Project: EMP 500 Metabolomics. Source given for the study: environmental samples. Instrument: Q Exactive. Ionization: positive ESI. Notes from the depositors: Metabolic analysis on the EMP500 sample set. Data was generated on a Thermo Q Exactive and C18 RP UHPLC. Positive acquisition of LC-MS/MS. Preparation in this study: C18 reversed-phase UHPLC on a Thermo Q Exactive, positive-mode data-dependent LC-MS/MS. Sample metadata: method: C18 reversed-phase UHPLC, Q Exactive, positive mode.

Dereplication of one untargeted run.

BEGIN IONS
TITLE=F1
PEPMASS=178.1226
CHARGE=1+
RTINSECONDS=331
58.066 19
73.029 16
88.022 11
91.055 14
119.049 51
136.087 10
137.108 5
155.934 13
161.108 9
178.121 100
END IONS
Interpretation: Fragment formulas: 119.049 C8H7O+, 58.066 C3H8N+. Ion formula C11H16NO+; adduct and structure open.
Possible structures for C11H16NO [M]+ (probability): trimethyl(phenacyl)azanium, C[N+](C)(C)CC(=O)c1ccccc1, p=0.40; (2-formylphenyl)methyl-trimethylazanium, C[N+](C)(C)Cc1ccccc1C=O, p=0.14; (3-formylphenyl)methyl-trimethylazanium, C[N+](C)(C)Cc1cccc(C=O)c1, p=0.10; (4-formylphenyl)methyl-trimethylazanium, C[N+](C)(C)Cc1ccc(C=O)cc1, p=0.03; other, p=0.33

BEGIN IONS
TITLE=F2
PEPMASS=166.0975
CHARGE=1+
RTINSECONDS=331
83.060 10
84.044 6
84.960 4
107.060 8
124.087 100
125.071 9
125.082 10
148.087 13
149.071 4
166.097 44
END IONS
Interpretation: Assigned ions: 148.087 C8H10N3+, 124.087 C6H10N3+. Ion C8H12N3O+, likely [M+H]+ of C8H11N3O; structure open.
Possible structures for C8H11N3O [M+H]+ (probability): N-(2,5-dimethylpyrimidin-4-yl)acetamide, CC(=O)Nc1nc(C)ncc1C (in silico), p=0.09; CC(=O)Nc1cnc(C)nc1C (in silico), p=0.04; CC(=O)Nc1nc(C)cnc1C (in silico), p=0.04; other, p=0.83

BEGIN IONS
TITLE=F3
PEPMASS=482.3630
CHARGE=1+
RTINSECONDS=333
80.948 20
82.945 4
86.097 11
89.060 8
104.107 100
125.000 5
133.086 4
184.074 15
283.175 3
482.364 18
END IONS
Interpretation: Fragment formulas: 184.074 C5H15NO4P+, 125.000 C2H6O4P+, 104.107 C5H14NO+, 86.097 C5H12N+. Level 3: C24H52NO6P | [M+H]+ | LPC O-16:0 or isomer. The spectrum gives chain length, not branching or attachment site. Belongs to ether lysophosphatidylcholine.

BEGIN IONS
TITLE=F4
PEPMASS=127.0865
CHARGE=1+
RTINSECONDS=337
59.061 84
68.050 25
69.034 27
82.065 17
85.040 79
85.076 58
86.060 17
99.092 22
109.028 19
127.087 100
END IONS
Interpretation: Assigned ions: 85.040 C3H5N2O+, 59.061 C2H7N2+. Ion C6H11N2O+, likely [M+H]+ of C6H10N2O; structure open.
Possible structures for C6H10N2O [M+H]+ (probability): 2,4-dimethyl-4,5-dihydro-1H-pyrimidin-6-one, CC1=NC(C)CC(=O)N1, p=0.51; 2,5-dimethyl-4,5-dihydro-1H-pyrimidin-6-one, CC1=NCC(C)C(=O)N1, p=0.12; 2-methyl-1,4,5,6-tetrahydro-1,3-diazepin-7-one, CC1=NCCCC(=O)N1, p=0.05; other, p=0.32

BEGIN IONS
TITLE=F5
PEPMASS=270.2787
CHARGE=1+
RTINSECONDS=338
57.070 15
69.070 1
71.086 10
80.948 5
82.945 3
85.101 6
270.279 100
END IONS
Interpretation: Fragments: 85.101 C6H13+, 71.086 C5H11+, 57.070 C4H9+. Ion formula C17H36NO+; adduct and structure open.

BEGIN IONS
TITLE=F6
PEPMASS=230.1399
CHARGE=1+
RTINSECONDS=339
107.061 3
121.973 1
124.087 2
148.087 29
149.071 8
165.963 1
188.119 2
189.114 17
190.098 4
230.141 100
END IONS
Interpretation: Fragments: 189.114 C10H13N4+, 148.087 C8H10N3+, 124.087 C6H10N3+, 107.061 C6H7N2+. Ion formula C12H16N5+; adduct and structure open.

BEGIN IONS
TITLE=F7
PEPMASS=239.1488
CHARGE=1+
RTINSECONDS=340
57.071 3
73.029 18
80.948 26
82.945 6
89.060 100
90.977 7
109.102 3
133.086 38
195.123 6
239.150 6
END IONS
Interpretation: Peaks explained: 195.123 C8H19O5+, 133.086 C6H13O3+, 89.060 C4H9O2+, 73.029 C3H5O2+. C10H22O6, seen as [M+H]+; assigned to pentaethylene glycol, OCCOCCOCCOCCOCCO. Class: Organooxygen compounds.
Possible structures for C10H22O6 [M+H]+ (probability): pentaethylene glycol, OCCOCCOCCOCCOCCO, p=0.91; other, p=0.09

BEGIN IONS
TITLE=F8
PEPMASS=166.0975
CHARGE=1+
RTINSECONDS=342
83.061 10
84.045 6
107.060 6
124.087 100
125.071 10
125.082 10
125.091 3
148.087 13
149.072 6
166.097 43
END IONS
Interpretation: Peaks explained: 148.087 C8H10N3+, 124.087 C6H10N3+. Ion C8H12N3O+, likely [M+H]+ of C8H11N3O; structure open.
Possible structures for C8H11N3O [M+H]+ (probability): N-(2,5-dimethylpyrimidin-4-yl)acetamide, CC(=O)Nc1nc(C)ncc1C (in silico), p=0.09; CC(=O)Nc1cnc(C)nc1C (in silico), p=0.04; CC(=O)Nc1nc(C)cnc1C (in silico), p=0.04; other, p=0.83

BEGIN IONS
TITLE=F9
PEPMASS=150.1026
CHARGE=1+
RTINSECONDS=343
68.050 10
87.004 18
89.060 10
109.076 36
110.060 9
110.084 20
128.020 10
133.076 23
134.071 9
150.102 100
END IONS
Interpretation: Assigned ions: 133.076 C8H9N2+, 109.076 C6H9N2+, 68.050 C4H6N+. Ion formula C8H12N3+; adduct and structure open.

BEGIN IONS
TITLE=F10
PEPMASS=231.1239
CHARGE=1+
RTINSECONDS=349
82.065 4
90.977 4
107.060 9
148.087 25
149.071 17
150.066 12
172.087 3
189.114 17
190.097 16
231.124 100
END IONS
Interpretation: Peaks explained: 190.097 C10H12N3O+, 189.114 C10H13N4+, 150.066 C7H8N3O+, 149.071 C8H9N2O+, 148.087 C8H10N3+, 107.060 C6H7N2+. Ion formula C12H15N4O+; adduct and structure open.

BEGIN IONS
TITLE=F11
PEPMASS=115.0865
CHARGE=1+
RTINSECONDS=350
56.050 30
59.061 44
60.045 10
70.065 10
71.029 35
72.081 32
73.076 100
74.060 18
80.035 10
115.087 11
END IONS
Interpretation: Assigned ions: 73.076 C3H9N2+, 59.061 C2H7N2+. Ion C5H11N2O+, likely [M+H]+ of C5H10N2O; structure open.
Possible structures for C5H10N2O [M+H]+ (probability): N-(1-aminopropylidene)acetamide, CCC(N)=NC(C)=O, p=0.06; N-ethanimidoyl-N-methylacetamide, CC(=N)N(C)C(C)=O, p=0.05; other, p=0.89

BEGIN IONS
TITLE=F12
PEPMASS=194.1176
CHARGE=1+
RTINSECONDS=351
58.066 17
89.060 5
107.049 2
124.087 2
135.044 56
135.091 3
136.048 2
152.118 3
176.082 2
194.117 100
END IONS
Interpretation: Fragment formulas: 135.044 C8H7O2+, 107.049 C7H7O+, 58.066 C3H8N+. Ion formula C11H16NO2+; adduct and structure open.
Possible structures for C11H16NO2 [M]+ (probability): (4-carboxyphenyl)methyl-trimethylazanium, C[N+](C)(C)Cc1ccc(C(=O)O)cc1, p=0.41; other, p=0.59

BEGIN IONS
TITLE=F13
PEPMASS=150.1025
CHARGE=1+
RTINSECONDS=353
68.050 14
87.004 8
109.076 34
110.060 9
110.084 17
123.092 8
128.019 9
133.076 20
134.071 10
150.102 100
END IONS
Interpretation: Fragment formulas: 134.071 C7H8N3+, 133.076 C8H9N2+, 109.076 C6H9N2+, 68.050 C4H6N+. Ion formula C8H12N3+; adduct and structure open.

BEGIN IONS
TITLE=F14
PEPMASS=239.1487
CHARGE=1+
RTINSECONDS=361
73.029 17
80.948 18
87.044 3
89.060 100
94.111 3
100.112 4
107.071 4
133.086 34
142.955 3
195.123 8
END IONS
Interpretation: Main product ions: 195.123 C8H19O5+, 133.086 C6H13O3+, 89.060 C4H9O2+, 73.029 C3H5O2+. C10H22O6, seen as [M+H]+; assigned to pentaethylene glycol, OCCOCCOCCOCCOCCO. Class: Organooxygen compounds.
Possible structures for C10H22O6 [M+H]+ (probability): pentaethylene glycol, OCCOCCOCCOCCOCCO, p=0.90; other, p=0.10

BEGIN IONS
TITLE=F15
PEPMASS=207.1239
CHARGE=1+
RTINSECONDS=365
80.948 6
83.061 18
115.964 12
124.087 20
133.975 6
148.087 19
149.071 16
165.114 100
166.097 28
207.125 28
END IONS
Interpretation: Assigned ions: 166.097 C8H12N3O+, 165.114 C8H13N4+, 149.071 C8H9N2O+, 148.087 C8H10N3+, 124.087 C6H10N3+, 83.061 C4H7N2+. Ion formula C10H15N4O+; adduct and structure open.

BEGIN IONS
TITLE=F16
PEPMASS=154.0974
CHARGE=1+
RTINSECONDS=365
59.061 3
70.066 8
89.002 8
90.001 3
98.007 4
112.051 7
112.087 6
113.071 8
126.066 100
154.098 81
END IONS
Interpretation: Main product ions: 126.066 C5H8N3O+, 70.066 C4H8N+. Ion formula C7H12N3O+; adduct and structure open.

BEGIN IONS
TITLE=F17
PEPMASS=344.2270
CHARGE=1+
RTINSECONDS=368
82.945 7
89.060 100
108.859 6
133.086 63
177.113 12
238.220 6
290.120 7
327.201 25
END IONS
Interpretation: Main product ions: 327.201 C14H31O8+, 133.086 C6H13O3+, 89.060 C4H9O2+. C14H30O8, seen as [M+NH4]+; assigned to heptaethylene glycol, OCCOCCOCCOCCOCCOCCOCCO. Class: Organooxygen compounds.
Possible structures for C14H30O8 [M+NH4]+ (probability): heptaethylene glycol, OCCOCCOCCOCCOCCOCCOCCO, p=0.94; other, p=0.06

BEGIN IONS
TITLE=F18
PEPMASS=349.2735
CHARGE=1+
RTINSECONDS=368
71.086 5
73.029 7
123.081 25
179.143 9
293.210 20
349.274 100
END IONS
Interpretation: Fragments: 293.210 C18H29O3+, 179.143 C12H19O+, 123.081 C8H11O+. Ion formula C22H37O3+; adduct and structure open.
Possible structures for C22H36O3 [M+H]+ (probability): 12,15-Epoxy-13,14-dimethyleicosa-10,12,14-trienoic acid, CCCCCc1oc(C=CCCCCCCCCC(=O)O)c(C)c1C, p=0.14; CC(=O)CCC1C(=O)CCC2CC3(C)C(CCC3OC(C)(C)C)CC21, p=0.08; Cc1cc(C)c(C(C)(C)CC(=O)OC(C)(C)C)c(OCC(C)(C)C)c1, p=0.07; other, p=0.71

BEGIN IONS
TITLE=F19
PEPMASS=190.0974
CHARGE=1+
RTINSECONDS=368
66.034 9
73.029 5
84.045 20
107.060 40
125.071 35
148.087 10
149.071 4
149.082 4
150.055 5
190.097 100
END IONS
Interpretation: Fragments: 148.087 C8H10N3+, 125.071 C6H9N2O+, 107.060 C6H7N2+, 84.045 C4H6NO+. Ion C10H12N3O+, likely [M+H]+ of C10H11N3O; structure open.
Possible structures for C10H11N3O [M+H]+ (probability): Cc1cc(C)n2c(=O)cc(C)nc2n1 (in silico), p=0.20; other, p=0.80

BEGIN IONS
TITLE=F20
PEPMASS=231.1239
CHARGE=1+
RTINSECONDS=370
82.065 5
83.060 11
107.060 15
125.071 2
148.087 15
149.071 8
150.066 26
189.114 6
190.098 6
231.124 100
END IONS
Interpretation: Ion C12H15N4O+, likely [M+H]+ of C12H14N4O; structure open.
Possible structures for C12H14N4O [M+H]+ (probability): Cc1cc(-n2c(C)nc(C)cc2=O)nc(C)n1 (in silico), p=0.06; Cc1cc(N2N=C(C3CC3)CC2=O)nc(C)n1, p=0.04; other, p=0.90

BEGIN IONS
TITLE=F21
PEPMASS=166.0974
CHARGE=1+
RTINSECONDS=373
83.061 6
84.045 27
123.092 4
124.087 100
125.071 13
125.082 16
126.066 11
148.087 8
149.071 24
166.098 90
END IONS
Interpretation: Fragment formulas: 149.071 C8H9N2O+, 124.087 C6H10N3+, 84.045 C4H6NO+. Ion formula C8H12N3O+; adduct and structure open.

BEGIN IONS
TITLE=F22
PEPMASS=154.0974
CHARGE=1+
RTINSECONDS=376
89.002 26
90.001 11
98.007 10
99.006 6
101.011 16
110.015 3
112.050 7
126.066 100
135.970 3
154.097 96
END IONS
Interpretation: Peaks explained: 126.066 C5H8N3O+, 112.050 C4H6N3O+. Ion formula C7H12N3O+; adduct and structure open.

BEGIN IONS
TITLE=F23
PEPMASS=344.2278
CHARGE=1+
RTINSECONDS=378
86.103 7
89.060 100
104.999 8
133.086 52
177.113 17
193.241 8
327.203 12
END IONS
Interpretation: Assigned ions: 133.086 C6H13O3+, 89.060 C4H9O2+. C14H30O8, seen as [M+NH4]+; assigned to heptaethylene glycol, OCCOCCOCCOCCOCCOCCOCCO. Class: Organooxygen compounds.
Possible structures for C14H30O8 [M+NH4]+ (probability): heptaethylene glycol, OCCOCCOCCOCCOCCOCCOCCO, p=0.94; other, p=0.06

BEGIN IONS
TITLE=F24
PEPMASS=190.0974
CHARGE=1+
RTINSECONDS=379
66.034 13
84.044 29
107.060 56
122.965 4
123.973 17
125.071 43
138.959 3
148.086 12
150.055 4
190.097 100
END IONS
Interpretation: Assigned ions: 125.071 C6H9N2O+, 107.060 C6H7N2+, 84.044 C4H6NO+. Ion C10H12N3O+, likely [M+H]+ of C10H11N3O; structure open.
Possible structures for C10H11N3O [M+H]+ (probability): Cc1cc(C)n2c(=O)cc(C)nc2n1 (in silico), p=0.20; other, p=0.80

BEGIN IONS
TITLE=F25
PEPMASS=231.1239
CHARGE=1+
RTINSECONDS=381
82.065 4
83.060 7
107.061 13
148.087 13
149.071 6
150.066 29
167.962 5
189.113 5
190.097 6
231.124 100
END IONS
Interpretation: Main product ions: 190.097 C10H12N3O+, 150.066 C7H8N3O+, 149.071 C8H9N2O+, 148.087 C8H10N3+, 107.061 C6H7N2+, 83.060 C4H7N2+. Ion C12H15N4O+, likely [M+H]+ of C12H14N4O; structure open.
Possible structures for C12H14N4O [M+H]+ (probability): Cc1cc(-n2c(C)nc(C)cc2=O)nc(C)n1 (in silico), p=0.06; Cc1cc(N2N=C(C3CC3)CC2=O)nc(C)n1, p=0.04; other, p=0.90

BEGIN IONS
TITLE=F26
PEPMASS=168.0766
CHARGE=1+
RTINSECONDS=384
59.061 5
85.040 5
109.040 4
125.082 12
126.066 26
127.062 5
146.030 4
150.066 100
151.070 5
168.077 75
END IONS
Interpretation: Main product ions: 150.066 C7H8N3O+, 126.066 C5H8N3O+, 85.040 C3H5N2O+, 59.061 C2H7N2+. Ion C7H10N3O2+, likely [M+H]+ of C7H9N3O2; structure open.
Possible structures for C7H9N3O2 [M+H]+ (probability): N-(6-methoxypyrimidin-4-yl)acetamide, COc1cc(NC(C)=O)ncn1, p=0.06; CC(=O)c1c(N)nc(C)[nH]c1=O (in silico), p=0.04; N-(2-methyl-6-oxo-1H-pyrimidin-4-yl)acetamide, CC(=O)Nc1cc(=O)[nH]c(C)n1 (in silico), p=0.03; other, p=0.87

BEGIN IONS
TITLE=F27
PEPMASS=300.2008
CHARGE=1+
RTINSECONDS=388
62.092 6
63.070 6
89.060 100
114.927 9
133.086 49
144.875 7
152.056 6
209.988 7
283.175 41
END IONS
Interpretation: Main product ions: 283.175 C12H27O7+, 152.056 C4H10NO5+, 133.086 C6H13O3+, 89.060 C4H9O2+. C12H26O7, seen as [M+NH4]+; assigned to Hexaethylene glycol, OCCOCCOCCOCCOCCOCCO. Class: Organooxygen compounds.
Possible structures for C12H26O7 [M+NH4]+ (probability): Hexaethylene glycol, OCCOCCOCCOCCOCCOCCO, p=0.91; other, p=0.09

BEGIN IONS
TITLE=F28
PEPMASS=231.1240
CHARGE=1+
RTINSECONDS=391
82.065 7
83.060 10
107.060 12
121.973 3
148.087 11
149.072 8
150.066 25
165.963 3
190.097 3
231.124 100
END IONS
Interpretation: Peaks explained: 150.066 C7H8N3O+, 149.072 C8H9N2O+, 148.087 C8H10N3+, 107.060 C6H7N2+, 83.060 C4H7N2+, 82.065 C5H8N+. Ion C12H15N4O+, likely [M+H]+ of C12H14N4O; structure open.
Possible structures for C12H14N4O [M+H]+ (probability): Cc1cc(-n2c(C)nc(C)cc2=O)nc(C)n1 (in silico), p=0.06; Cc1cc(N2N=C(C3CC3)CC2=O)nc(C)n1, p=0.04; other, p=0.90

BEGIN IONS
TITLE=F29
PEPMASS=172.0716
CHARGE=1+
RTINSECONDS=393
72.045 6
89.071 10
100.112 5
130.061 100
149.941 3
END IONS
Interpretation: Peaks explained: 130.061 C4H8N3O2+, 89.071 C3H9N2O+, 72.045 C3H6NO+. Ion C6H10N3O3+, likely [M+H]+ of C6H9N3O3; structure open.
Possible structures for C6H9N3O3 [M+H]+ (probability): 1-[2-(nitromethylidene)imidazolidin-1-yl]ethanone, CC(=O)N1CCNC1=C[N+](=O)[O-], p=0.11; other, p=0.89

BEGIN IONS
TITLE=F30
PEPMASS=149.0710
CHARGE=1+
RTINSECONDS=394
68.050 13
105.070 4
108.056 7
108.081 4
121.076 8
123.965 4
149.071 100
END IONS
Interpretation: Assigned ions: 121.076 C7H9N2+, 68.050 C4H6N+. Ion formula C8H9N2O+; adduct and structure open.

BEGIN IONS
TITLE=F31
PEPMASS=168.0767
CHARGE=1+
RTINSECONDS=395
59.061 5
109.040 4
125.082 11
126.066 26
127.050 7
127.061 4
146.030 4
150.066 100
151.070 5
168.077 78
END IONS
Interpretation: Main product ions: 150.066 C7H8N3O+, 126.066 C5H8N3O+. Ion C7H10N3O2+, likely [M+H]+ of C7H9N3O2; structure open.
Possible structures for C7H9N3O2 [M+H]+ (probability): N-(6-methoxypyrimidin-4-yl)acetamide, COc1cc(NC(C)=O)ncn1, p=0.06; CC(=O)c1c(N)nc(C)[nH]c1=O (in silico), p=0.04; N-(2-methyl-6-oxo-1H-pyrimidin-4-yl)acetamide, CC(=O)Nc1cc(=O)[nH]c(C)n1 (in silico), p=0.03; other, p=0.87

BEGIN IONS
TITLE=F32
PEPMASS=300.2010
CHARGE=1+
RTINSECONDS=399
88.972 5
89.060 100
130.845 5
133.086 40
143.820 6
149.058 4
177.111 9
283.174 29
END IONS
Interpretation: Fragment formulas: 283.174 C12H27O7+, 133.086 C6H13O3+, 89.060 C4H9O2+. C12H26O7, seen as [M+NH4]+; assigned to Hexaethylene glycol, OCCOCCOCCOCCOCCOCCO. Class: Organooxygen compounds.
Possible structures for C12H26O7 [M+NH4]+ (probability): Hexaethylene glycol, OCCOCCOCCOCCOCCOCCO, p=0.93; other, p=0.07

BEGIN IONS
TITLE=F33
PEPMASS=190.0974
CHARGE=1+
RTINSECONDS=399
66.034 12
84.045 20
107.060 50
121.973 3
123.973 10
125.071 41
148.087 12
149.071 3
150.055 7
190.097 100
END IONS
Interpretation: Main product ions: 125.071 C6H9N2O+, 107.060 C6H7N2+. Ion C10H12N3O+, likely [M+H]+ of C10H11N3O; structure open.
Possible structures for C10H11N3O [M+H]+ (probability): Cc1cc(C)n2c(=O)cc(C)nc2n1 (in silico), p=0.20; other, p=0.80

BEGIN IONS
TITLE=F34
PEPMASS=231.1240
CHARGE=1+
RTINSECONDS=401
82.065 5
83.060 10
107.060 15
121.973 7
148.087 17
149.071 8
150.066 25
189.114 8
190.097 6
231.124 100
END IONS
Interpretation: Ion C12H15N4O+, likely [M+H]+ of C12H14N4O; structure open.
Possible structures for C12H14N4O [M+H]+ (probability): Cc1cc(-n2c(C)nc(C)cc2=O)nc(C)n1 (in silico), p=0.06; Cc1cc(N2N=C(C3CC3)CC2=O)nc(C)n1, p=0.04; other, p=0.90

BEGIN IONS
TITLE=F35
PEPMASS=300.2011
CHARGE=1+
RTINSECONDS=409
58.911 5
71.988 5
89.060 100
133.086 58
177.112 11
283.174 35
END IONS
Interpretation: Peaks explained: 283.174 C12H27O7+, 133.086 C6H13O3+, 89.060 C4H9O2+. C12H26O7, seen as [M+NH4]+; assigned to Hexaethylene glycol, OCCOCCOCCOCCOCCOCCO. Class: Organooxygen compounds.
Possible structures for C12H26O7 [M+NH4]+ (probability): Hexaethylene glycol, OCCOCCOCCOCCOCCOCCO, p=0.94; other, p=0.06

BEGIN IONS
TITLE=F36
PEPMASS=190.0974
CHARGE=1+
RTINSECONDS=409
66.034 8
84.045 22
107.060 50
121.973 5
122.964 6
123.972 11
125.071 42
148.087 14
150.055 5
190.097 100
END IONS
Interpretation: Peaks explained: 125.071 C6H9N2O+, 107.060 C6H7N2+, 84.045 C4H6NO+. Ion C10H12N3O+, likely [M+H]+ of C10H11N3O; structure open.
Possible structures for C10H11N3O [M+H]+ (probability): Cc1cc(C)n2c(=O)cc(C)nc2n1 (in silico), p=0.20; other, p=0.80

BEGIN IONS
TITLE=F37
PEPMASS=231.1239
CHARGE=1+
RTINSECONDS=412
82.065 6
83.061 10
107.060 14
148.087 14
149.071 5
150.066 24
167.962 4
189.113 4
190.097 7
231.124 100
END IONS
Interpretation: Peaks explained: 150.066 C7H8N3O+, 148.087 C8H10N3+, 107.060 C6H7N2+, 83.061 C4H7N2+. Ion C12H15N4O+, likely [M+H]+ of C12H14N4O; structure open.
Possible structures for C12H14N4O [M+H]+ (probability): Cc1cc(-n2c(C)nc(C)cc2=O)nc(C)n1 (in silico), p=0.06; Cc1cc(N2N=C(C3CC3)CC2=O)nc(C)n1, p=0.04; other, p=0.90

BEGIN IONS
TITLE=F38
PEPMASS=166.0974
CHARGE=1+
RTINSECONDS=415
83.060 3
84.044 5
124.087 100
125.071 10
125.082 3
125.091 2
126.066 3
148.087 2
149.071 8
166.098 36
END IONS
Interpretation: Main product ions: 149.071 C8H9N2O+, 125.071 C6H9N2O+, 124.087 C6H10N3+. Ion formula C8H12N3O+; adduct and structure open. Class: Organonitrogen compounds.
